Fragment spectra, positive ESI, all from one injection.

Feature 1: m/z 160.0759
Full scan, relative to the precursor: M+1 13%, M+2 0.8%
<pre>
	53.0389; 3%
	95.0492; 10% [C6H7O+ loss of C4H3N]
	105.0447; 4%
	115.0546; 2%
	117.0574; 38% [C8H7N+•]
	128.0495; 26% [C9H6N+ loss of CH4O]
	129.0573; 9%
	130.0654; 2%
	132.0807; 3%
	142.0655; 2%
	142.9959; 7%
	145.0523; 99% [C9H7NO+•]
	146.0602; 11% [C9H8NO+ loss of CH2]
	160.0758; 100% [precursor]
</pre>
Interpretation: The ion is C10H10NO+. Observed at 0.9 min. Energy setting: 30.

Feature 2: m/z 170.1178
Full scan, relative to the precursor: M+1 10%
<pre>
	55.0546; 29% [C4H7+]
	67.0544; 23% [C5H7+]
	79.0544; 24% [C6H7+ loss of C3H9NO2]
	83.0857; 57% [C6H11+ loss of C3H5NO2]
	86.0602; 13% [C4H8NO+ loss of C5H8O]
	93.0700; 17% [C7H9+ loss of C2H7NO2]
	97.1013; 100% [C7H13+ loss of C2H3NO2]
	107.0856; 79% [C8H11+ loss of CH5NO2]
	124.1122; 42% [C8H14N+ loss of CH2O2]
	125.0963; 97% [C8H13O+ loss of CH3NO]
	135.0806; 46% [C9H11O+ loss of H2O + NH3]
	142.1229; 43% [C8H16NO+ loss of CO]
	153.0912; 23% [C9H13O2+ loss of NH3]
	170.1174; 86% [precursor]
</pre>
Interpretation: The ion is C9H16NO2+. Observed at 0.7 min. Energy setting: 30.

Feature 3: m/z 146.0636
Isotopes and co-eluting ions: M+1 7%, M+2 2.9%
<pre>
	55.0546; 30% [C4H7+ loss of C2H5NOS]
	61.0110; 42% [C2H5S+ loss of C4H7NO]
	82.0653; 30% [C5H8N+ loss of CH4OS]
	87.0265; 26% [C4H7S+ loss of C2H5NO]
	101.0420; 30% [C5H9S+ loss of CH3NO]
	121.9658; 23%
	146.0628; 100% [precursor]
</pre>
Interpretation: The ion is C6H12NOS+. Observed at 0.8 min. Energy setting: 30.

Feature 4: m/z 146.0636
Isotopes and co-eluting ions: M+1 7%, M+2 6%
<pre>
	55.0546; 46% [C4H7+ loss of C2H5NOS]
	61.0110; 45% [C2H5S+ loss of C4H7NO]
	65.0056; 22% [CH5OS+ loss of C5H7N]
	82.0652; 34% [C5H8N+ loss of CH4OS]
	87.0264; 37% [C4H7S+ loss of C2H5NO]
	101.0422; 45% [C5H9S+ loss of CH3NO]
	146.0630; 100% [precursor]
</pre>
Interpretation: The ion is C6H12NOS+. Observed at 0.8 min. Energy setting: 30.

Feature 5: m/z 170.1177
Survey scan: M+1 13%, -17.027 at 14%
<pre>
	55.0546; 29% [C4H7+]
	57.0702; 13% [C4H9+]
	67.0544; 26% [C5H7+]
	79.0544; 29% [C6H7+ loss of C3H9NO2]
	83.0856; 61% [C6H11+ loss of C3H5NO2]
	93.0700; 19% [C7H9+ loss of C2H7NO2]
	97.1013; 98% [C7H13+ loss of C2H3NO2]
	107.0856; 82% [C8H11+ loss of CH5NO2]
	124.1121; 40% [C8H14N+ loss of CH2O2]
	125.0962; 100% [C8H13O+ loss of CH3NO]
	135.0806; 44% [C9H11O+ loss of H2O + NH3]
	142.1228; 46% [C8H16NO+ loss of CO]
	153.0913; 24% [C9H13O2+ loss of NH3]
	170.1173; 81% [precursor]
</pre>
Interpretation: The ion is C9H16NO2+. Observed at 0.9 min. Energy setting: 30.
Chance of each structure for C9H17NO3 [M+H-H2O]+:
- 9-amino-9-oxononanoic acid, NC(=O)CCCCCCCC(=O)O 10%
- none of these 90%

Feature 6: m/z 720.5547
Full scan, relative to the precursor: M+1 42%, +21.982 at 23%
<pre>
	57.0703; 26% [C4H9+]
	67.0544; 6% [C5H7+]
	69.0700; 5% [C5H9+]
	71.0857; 23% [C5H11+]
	81.0699; 12% [C6H9+]
	83.0855; 10% [C6H11+]
	85.1014; 14% [C6H13+]
	95.0857; 17% [C7H11+]
	97.1012; 10% [C7H13+]
	109.1014; 10% [C8H13+]
	123.1170; 4% [C9H15+]
	253.2527; 7% [C17H33O+]
	296.2952; 8% [C19H38NO+]
	579.5352; 100% [C37H71O4+]
</pre>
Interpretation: Level 3: PE 34:0 | C39H78NO8P | [M+H]+. Observed at 0.7 min. Energy setting: 30.

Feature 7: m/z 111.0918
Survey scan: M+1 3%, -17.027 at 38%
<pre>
	70.0651; 11% [C4H8N+ loss of C2H3N]
	83.0605; 2% [C4H7N2+ loss of C2H4]
	95.9921; 1%
	96.0681; 1%
	111.0918; 100% [precursor]
</pre>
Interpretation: The ion is C6H11N2+. Observed at 0.8 min. Energy setting: 30.

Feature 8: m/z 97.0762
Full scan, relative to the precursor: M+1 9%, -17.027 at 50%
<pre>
	56.0499; 3% [C3H6N+ loss of C2H3N]
	69.0449; 6% [C3H5N2+ loss of C2H4]
	82.0530; 4%
	89.9767; 2%
	97.0762; 100% [precursor]
</pre>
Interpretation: The ion is C5H9N2+. Observed at 0.7 min. Energy setting: 30.

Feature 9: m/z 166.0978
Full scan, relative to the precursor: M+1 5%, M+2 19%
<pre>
	102.0010; 6%
	120.0810; 2%
	124.0871; 100% [C6H10N3+ loss of C2H2O]
	125.0712; 9% [C6H9N2O+ loss of C2H3N]
	166.0979; 38% [precursor]
</pre>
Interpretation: C8H12N3O+; most likely C8H11N3O as [M+H]+. No structure assigned. Likely class: Organonitrogen compounds. Observed at 0.8 min. Energy setting: 30.

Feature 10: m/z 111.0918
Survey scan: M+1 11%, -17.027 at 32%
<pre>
	70.0654; 9% [C4H8N+ loss of C2H3N]
	83.0606; 1% [C4H7N2+ loss of C2H4]
	84.0813; 1% [C5H10N+ loss of HCN]
	96.0682; 2%
	111.0918; 100% [precursor]
</pre>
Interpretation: The ion is C6H11N2+. Observed at 0.8 min. Energy setting: 30.

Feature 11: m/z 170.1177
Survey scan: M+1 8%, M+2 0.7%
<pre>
	55.0546; 30% [C4H7+]
	67.0545; 23% [C5H7+]
	79.0543; 29% [C6H7+ loss of C3H9NO2]
	83.0856; 64% [C6H11+ loss of C3H5NO2]
	86.0601; 12% [C4H8NO+ loss of C5H8O]
	93.0700; 18% [C7H9+ loss of C2H7NO2]
	97.1013; 99% [C7H13+ loss of C2H3NO2]
	107.0856; 83% [C8H11+ loss of CH5NO2]
	124.1122; 45% [C8H14N+ loss of CH2O2]
	125.0962; 100% [C8H13O+ loss of CH3NO]
	135.0806; 45% [C9H11O+ loss of H2O + NH3]
	142.1228; 47% [C8H16NO+ loss of CO]
	153.0911; 23% [C9H13O2+ loss of NH3]
	170.1180; 89% [precursor]
</pre>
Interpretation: The ion is C9H16NO2+. Observed at 0.9 min. Energy setting: 30.

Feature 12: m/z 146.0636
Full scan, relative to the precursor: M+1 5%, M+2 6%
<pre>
	55.0545; 35% [C4H7+ loss of C2H5NOS]
	61.0108; 48% [C2H5S+ loss of C4H7NO]
	65.0060; 24% [CH5OS+ loss of C5H7N]
	71.0699; 22%
	75.0266; 28% [C3H7S+ loss of C3H5NO]
	82.0652; 34% [C5H8N+ loss of CH4OS]
	86.0487; 25%
	98.0600; 24% [C5H8NO+ loss of CH4S]
	101.0418; 25% [C5H9S+ loss of CH3NO]
	146.0624; 100% [precursor]
</pre>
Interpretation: The ion is C6H12NOS+. Observed at 0.7 min. Energy setting: 30.

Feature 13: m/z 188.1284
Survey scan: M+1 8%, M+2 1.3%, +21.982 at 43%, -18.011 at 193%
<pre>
	55.0546; 4% [C4H7+]
	67.0545; 4% [C5H7+]
	79.0543; 3% [C6H7+]
	83.0855; 6% [C6H11+]
	97.1014; 17% [C7H13+ loss of C2H5NO3]
	107.0856; 21% [C8H11+ loss of CH7NO3]
	124.1123; 9% [C8H14N+ loss of CH2O2 + H2O]
	125.0962; 29% [C8H13O+ loss of CH5NO2]
	135.0804; 19% [C9H11O+ loss of 2 H2O + NH3]
	142.1228; 20% [C8H16NO+ loss of CH2O2]
	152.1073; 6% [C9H14NO+ loss of 2 H2O]
	153.0912; 17% [C9H13O2+ loss of H2O + NH3]
	170.1177; 100% [C9H16NO2+ loss of H2O]
	171.1214; 4%
</pre>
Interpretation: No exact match. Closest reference: Azelaic acid, O=C(O)CCCCCCCC(=O)O ([M+H]+ 189.1121), shifted by -0.9840 (+HN -O). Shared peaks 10, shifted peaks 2. Likely C9H17NO3, observed as [M+H]+. Likely change: O replaced by NH (such as acid to amide). The formula is firmer than the structure. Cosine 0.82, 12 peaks. Observed at 0.8 min. Energy setting: 30.

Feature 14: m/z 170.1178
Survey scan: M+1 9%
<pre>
	55.0546; 30% [C4H7+]
	67.0544; 21% [C5H7+]
	79.0544; 25% [C6H7+ loss of C3H9NO2]
	83.0856; 62% [C6H11+ loss of C3H5NO2]
	86.0602; 13% [C4H8NO+ loss of C5H8O]
	93.0700; 18% [C7H9+ loss of C2H7NO2]
	97.1013; 100% [C7H13+ loss of C2H3NO2]
	107.0856; 80% [C8H11+ loss of CH5NO2]
	124.1123; 45% [C8H14N+ loss of CH2O2]
	125.0963; 100% [C8H13O+ loss of CH3NO]
	135.0806; 44% [C9H11O+ loss of H2O + NH3]
	142.1229; 42% [C8H16NO+ loss of CO]
	153.0912; 23% [C9H13O2+ loss of NH3]
	170.1174; 86% [precursor]
</pre>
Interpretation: The ion is C9H16NO2+. Observed at 0.8 min. Energy setting: 30.

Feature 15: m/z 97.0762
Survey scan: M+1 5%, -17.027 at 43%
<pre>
	56.0499; 3% [C3H6N+ loss of C2H3N]
	69.0449; 7% [C3H5N2+ loss of C2H4]
	82.0525; 4%
	97.0762; 100% [precursor]
</pre>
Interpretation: The ion is C5H9N2+. Observed at 0.8 min. Energy setting: 30.

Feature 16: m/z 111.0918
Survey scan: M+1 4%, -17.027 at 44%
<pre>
	51.9790; 1%
	67.9602; 1%
	70.0653; 10% [C4H8N+ loss of C2H3N]
	96.0682; 2%
	111.0918; 100% [precursor]
</pre>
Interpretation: The ion is C6H11N2+. Observed at 0.7 min. Energy setting: 30.

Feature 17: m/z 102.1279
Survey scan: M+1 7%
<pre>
	58.0654; 8% [C3H8N+ loss of C3H8]
	72.0809; 4% [C4H10N+ loss of C2H6]
	74.0965; 17% [C4H12N+ loss of C2H4]
	102.1279; 100% [precursor]
</pre>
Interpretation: C6H16N+; most likely C6H15N as [M+H]+. No structure assigned. Likely class: Organonitrogen compounds. Observed at 0.8 min. Energy setting: 30.
Chance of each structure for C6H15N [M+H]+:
- Triethylamine, CCN(CC)CC 45%
- none of these 55%

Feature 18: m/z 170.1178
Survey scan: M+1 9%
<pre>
	55.0546; 32% [C4H7+]
	67.0544; 23% [C5H7+]
	79.0544; 27% [C6H7+ loss of C3H9NO2]
	83.0856; 67% [C6H11+ loss of C3H5NO2]
	86.0600; 13% [C4H8NO+ loss of C5H8O]
	93.0700; 19% [C7H9+ loss of C2H7NO2]
	97.1013; 99% [C7H13+ loss of C2H3NO2]
	107.0856; 82% [C8H11+ loss of CH5NO2]
	124.1123; 47% [C8H14N+ loss of CH2O2]
	125.0963; 100% [C8H13O+ loss of CH3NO]
	135.0805; 47% [C9H11O+ loss of H2O + NH3]
	142.1228; 46% [C8H16NO+ loss of CO]
	153.0913; 26% [C9H13O2+ loss of NH3]
	170.1179; 83% [precursor]
</pre>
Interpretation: The ion is C9H16NO2+. Observed at 0.8 min. Energy setting: 30.

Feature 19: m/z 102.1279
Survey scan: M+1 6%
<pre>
	58.0655; 7% [C3H8N+ loss of C3H8]
	72.0809; 3% [C4H10N+ loss of C2H6]
	74.0965; 19% [C4H12N+ loss of C2H4]
	102.1279; 100% [precursor]
</pre>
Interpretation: C6H16N+; most likely C6H15N as [M+H]+. No structure assigned. Likely class: Organonitrogen compounds. Observed at 0.8 min. Energy setting: 30.
Chance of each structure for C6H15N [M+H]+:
- Triethylamine, CCN(CC)CC 45%
- none of these 55%

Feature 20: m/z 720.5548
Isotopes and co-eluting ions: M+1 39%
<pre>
	57.0703; 22% [C4H9+]
	67.0545; 4%
	71.0857; 20% [C5H11+]
	81.0700; 10% [C6H9+]
	83.0856; 10% [C6H11+]
	85.1014; 14% [C6H13+]
	95.0855; 15% [C7H11+]
	97.1012; 8% [C7H13+]
	109.1012; 8% [C8H13+]
	123.1168; 3%
	253.2529; 4%
	296.2943; 4%
	327.2902; 3%
	579.5354; 100% [C37H71O4+]
</pre>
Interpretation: phosphatidylethanolamine; PE 34:0; C39H78NO8P; [M+H]+. Observed at 0.9 min. Energy setting: 30.

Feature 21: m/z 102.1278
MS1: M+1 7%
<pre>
	58.0654; 7% [C3H8N+ loss of C3H8]
	72.0809; 3% [C4H10N+ loss of C2H6]
	74.0965; 18% [C4H12N+ loss of C2H4]
	102.1278; 100% [precursor]
</pre>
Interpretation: C6H16N+; most likely C6H15N as [M+H]+. No structure assigned. Likely class: Organonitrogen compounds. Observed at 0.9 min. Energy setting: 30.
Chance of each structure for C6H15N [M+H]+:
- Triethylamine, CCN(CC)CC 45%
- none of these 55%

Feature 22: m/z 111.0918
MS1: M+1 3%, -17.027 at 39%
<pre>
	66.9251; 1%
	70.0653; 9% [C4H8N+ loss of C2H3N]
	85.0303; 1%
	96.0685; 2%
	99.8688; 1%
	111.0918; 100% [precursor]
</pre>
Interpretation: The ion is C6H11N2+. Observed at 0.7 min. Energy setting: 30.

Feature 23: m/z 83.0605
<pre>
	55.0546; 2%
	56.0498; 6% [C3H6N+ loss of HCN]
	74.0420; 2%
	83.0605; 100% [precursor]
</pre>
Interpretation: C4H7N2+; most likely C4H6N2 as [M+H]+. No structure assigned. Observed at 0.7 min. Energy setting: 30.
Chance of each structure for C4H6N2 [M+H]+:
- Fomepizole, Cc1cn[nH]c1 34%
- 1-Methylimidazole, Cn1ccnc1 4%
- 4-methylimidazole, Cc1cnc[nH]1 4%
- none of these 58%

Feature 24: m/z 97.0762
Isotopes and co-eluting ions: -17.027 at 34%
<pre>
	54.0343; 2% [C3H4N+ loss of C2H5N]
	56.0499; 3% [C3H6N+ loss of C2H3N]
	58.8943; 2%
	69.0448; 7% [C3H5N2+ loss of C2H4]
	82.0528; 3%
	97.0761; 100% [precursor]
</pre>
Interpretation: The ion is C5H9N2+. Observed at 0.8 min. Energy setting: 30.

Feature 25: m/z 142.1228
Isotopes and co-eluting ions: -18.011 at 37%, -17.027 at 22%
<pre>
	55.0547; 53% [C4H7+ loss of C4H9NO]
	70.0652; 70% [C4H8N+ loss of C4H8O]
	78.0363; 39%
	83.0855; 100% [C6H11+ loss of C2H5NO]
	96.0526; 75%
	96.0809; 48% [C6H10N+ loss of C2H6O]
	97.1017; 51% [C7H13+ loss of CH3NO]
	103.9266; 46%
</pre>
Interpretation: The ion is C8H16NO+. Observed at 0.8 min. Energy setting: 30.

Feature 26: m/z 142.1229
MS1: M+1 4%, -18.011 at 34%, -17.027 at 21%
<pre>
	70.0650; 100% [C4H8N+ loss of C4H8O]
	83.0857; 98% [C6H11+ loss of C2H5NO]
	97.1012; 58% [C7H13+ loss of CH3NO]
	110.1388; 43%
	113.9640; 50%
	142.1225; 69% [precursor]
</pre>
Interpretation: The ion is C8H16NO+. Observed at 0.7 min. Energy setting: 30.

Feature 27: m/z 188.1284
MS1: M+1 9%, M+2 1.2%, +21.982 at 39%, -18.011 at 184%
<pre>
	55.0546; 3%
	67.0543; 5% [C5H7+]
	69.0338; 2%
	79.0541; 4%
	83.0855; 9% [C6H11+]
	97.1012; 18% [C7H13+ loss of C2H5NO3]
	107.0856; 20% [C8H11+ loss of CH7NO3]
	124.1123; 9% [C8H14N+ loss of CH2O2 + H2O]
	125.0963; 28% [C8H13O+ loss of CH5NO2]
	135.0804; 17% [C9H11O+ loss of 2 H2O + NH3]
	142.1228; 19% [C8H16NO+ loss of CH2O2]
	152.1070; 4% [C9H14NO+ loss of 2 H2O]
	153.0911; 18% [C9H13O2+ loss of H2O + NH3]
	170.1177; 100% [C9H16NO2+ loss of H2O]
</pre>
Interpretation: C9H18NO3+; most likely C9H17NO3 as [M+H]+. No structure assigned. Observed at 0.8 min. Energy setting: 30.
Chance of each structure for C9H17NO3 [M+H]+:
- 9-amino-9-oxononanoic acid, NC(=O)CCCCCCCC(=O)O 35%
- 8-amino-7-oxononanoic acid, CC(N)C(=O)CCCCCC(=O)O 7%
- 8-amino-2-methyl-8-oxooctanoic acid, CC(CCCCCC(N)=O)C(=O)O 5%
- none of these 53%

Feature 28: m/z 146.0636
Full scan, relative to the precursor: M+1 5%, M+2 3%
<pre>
	55.0548; 46% [C4H7+ loss of C2H5NOS]
	61.0111; 100% [C2H5S+ loss of C4H7NO]
	65.0061; 42% [CH5OS+ loss of C5H7N]
	87.0269; 57% [C4H7S+ loss of C2H5NO]
	101.0421; 85% [C5H9S+ loss of CH3NO]
	122.9700; 40%
	146.0622; 91% [precursor]
</pre>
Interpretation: The ion is C6H12NOS+. Observed at 0.9 min. Energy setting: 30.

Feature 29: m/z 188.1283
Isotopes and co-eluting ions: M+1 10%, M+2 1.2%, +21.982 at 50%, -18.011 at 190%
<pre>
	55.0547; 4% [C4H7+]
	67.0545; 4% [C5H7+]
	79.0545; 4% [C6H7+]
	83.0857; 9% [C6H11+]
	93.0700; 3% [C7H9+ loss of C2H9NO3]
	97.1013; 18% [C7H13+ loss of C2H5NO3]
	107.0856; 19% [C8H11+ loss of CH7NO3]
	124.1122; 9% [C8H14N+ loss of CH2O2 + H2O]
	125.0963; 29% [C8H13O+ loss of CH5NO2]
	135.0807; 18% [C9H11O+ loss of 2 H2O + NH3]
	142.1229; 19% [C8H16NO+ loss of CH2O2]
	152.1074; 5% [C9H14NO+ loss of 2 H2O]
	153.0912; 19% [C9H13O2+ loss of H2O + NH3]
	170.1178; 100% [C9H16NO2+ loss of H2O]
</pre>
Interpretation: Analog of Azelaic acid (O=C(O)CCCCCCCC(=O)O); mass difference -0.9840, +HN -O. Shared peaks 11, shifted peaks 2. Formula C9H17NO3, [M+H]+. Likely change: O replaced by NH (such as acid to amide). The link is tentative. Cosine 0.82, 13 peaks. Observed at 0.7 min. Energy setting: 30.

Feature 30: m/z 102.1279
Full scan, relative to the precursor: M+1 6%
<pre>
	58.0655; 8% [C3H8N+ loss of C3H8]
	72.0809; 3% [C4H10N+ loss of C2H6]
	74.0965; 18% [C4H12N+ loss of C2H4]
	102.1279; 100% [precursor]
</pre>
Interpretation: C6H16N+; most likely C6H15N as [M+H]+. No structure assigned. Observed at 0.9 min. Energy setting: 30.
Chance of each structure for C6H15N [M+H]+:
- Triethylamine, CCN(CC)CC 45%
- none of these 55%

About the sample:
Species: Arabidopsis thaliana
Mass spectrometer: Thermo Q Exactive HF hybrid Orbitrap
Material: plant tissue
Method: HILIC amide, positive mode
Data set: Arabidopsis Nit1 knockout metabolomics
Repository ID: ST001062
